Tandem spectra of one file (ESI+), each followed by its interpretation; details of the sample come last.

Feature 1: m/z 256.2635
256.2641	100	precursor
189.9342	4
171.2024	4
88.0758	12	C4H10NO+ loss of C12H24
74.0602	3	C3H8NO+ loss of C13H26
57.0705	5	C4H9+ loss of C12H25NO
Which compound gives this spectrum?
Ion C16H34NO+, likely [M+H]+ of C16H33NO; structure open. Retention 166 s.
Possible structures for C16H33NO [M+H]+ (probability): 4-Dodecylmorpholine, CCCCCCCCCCCCN1CCOCC1 (0.27); Palmitamide, CCCCCCCCCCCCCCCC(N)=O (0.10); none of these (0.63)

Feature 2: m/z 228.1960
193.1592	26	C13H21O+ loss of H2O + NH3
175.1485	64	C13H19+ loss of 2 H2O + NH3
147.1173	13	C11H15+ loss of C2H11NO2
133.1015	25	C10H13+ loss of C3H13NO2
119.0857	17	C9H11+ loss of C4H15NO2
109.1014	62	C8H13+ loss of C5H13NO2
97.1014	29	C7H13+ loss of C6H13NO2
95.0857	100	C7H11+ loss of C6H15NO2
93.0701	13	C7H9+ loss of C6H17NO2
83.0858	43	C6H11+ loss of C7H15NO2
81.0702	48	C6H9+ loss of C7H17NO2
69.0703	27	C5H9+ loss of C8H17NO2
67.0547	30	C5H7+ loss of C8H19NO2
55.0548	18	C4H7+ loss of C9H19NO2
What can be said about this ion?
The ion is C13H26NO2+. Likely class: Fatty Acyls. Retention 138 s.

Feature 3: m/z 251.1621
251.1619	100	precursor
229.0736	2
216.1021	1
193.0837	11	C9H14NaO3+ loss of C4H10
163.1094	2	C9H16NaO+ loss of C4H8O2
123.0421	2	C5H8NaO2+ loss of C8H16O
63.0067	1
Which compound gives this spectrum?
The ion is C13H24NaO3+. Retention 127 s.

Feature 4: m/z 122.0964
122.0965	100	precursor
114.0875	1
105.0701	2	C8H9+ loss of NH3
100.9837	1
95.0854	1	C7H11+ loss of HCN
94.0653	1	C6H8N+ loss of C2H4
93.0700	1	C7H9+ loss of CH3N
81.0700	2	C6H9+ loss of C2H3N
79.0546	1	C6H7+ loss of C2H5N
67.0545	2	C5H7+ loss of C3H5N
What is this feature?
The ion is C8H12N+. Retention 330 s.

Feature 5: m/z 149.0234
149.0236	100	precursor
121.1010	4
121.0285	20	C7H5O2+ loss of CO
111.0441	1
108.0557	1
107.0856	4
105.0701	2
105.0336	1	C7H5O+ loss of CO2
98.0365	1
93.0701	3
93.0334	2	C6H5O+ loss of C2O2
91.0544	1
80.9482	1
65.0390	4	C5H5+ loss of C3O3
Annotation?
The ion is C8H5O3+. Retention 156 s.

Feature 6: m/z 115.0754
115.0754	20	precursor
97.0649	100	C6H9O+ loss of H2O
79.0544	8	C6H7+ loss of 2 H2O
75.0444	19	C3H7O2+ loss of C3H4
69.0703	18	C5H9+ loss of CH2O2
59.0495	9	C3H7O+ loss of C3H4O
57.0341	29	C3H5O+ loss of C3H6O
55.0547	13	C4H7+ loss of C2H4O2
What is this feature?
Ion C6H11O2+, likely [M+H]+ of C6H10O2; structure open. Retention 192 s.
Possible structures for C6H10O2 [M+H]+ (probability): Hexane-2,5-dione, CC(=O)CCC(C)=O (0.19); 4-hydroxyhex-4-en-2-one, CC=C(O)CC(C)=O (0.08); 1-prop-1-en-2-yloxypropan-2-one, C=C(C)OCC(C)=O (0.04); none of these (0.69)

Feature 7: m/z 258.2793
258.2792	100	precursor
250.8842	7
163.0377	6
100.9399	6
92.9107	6
58.0656	49	C3H8N+
57.0704	7	C4H9+
Annotation?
The ion is C16H36NO+. Retention 139 s.

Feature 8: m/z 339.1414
339.1417	100	precursor
295.7673	6
209.0789	23	C9H14NaO4+ loss of C6H10O3
179.0683	7	C8H12NaO3+ loss of C7H12O4
153.0529	7	C6H10NaO3+ loss of C9H14O4
96.0117	7
Which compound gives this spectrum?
The ion is C15H24NaO7+. Retention 122 s.

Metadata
Acquired on: Q Exactive
Method: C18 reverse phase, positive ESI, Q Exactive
Run type: blank
Study: SD Zoo - Rhino fecal samples 2019
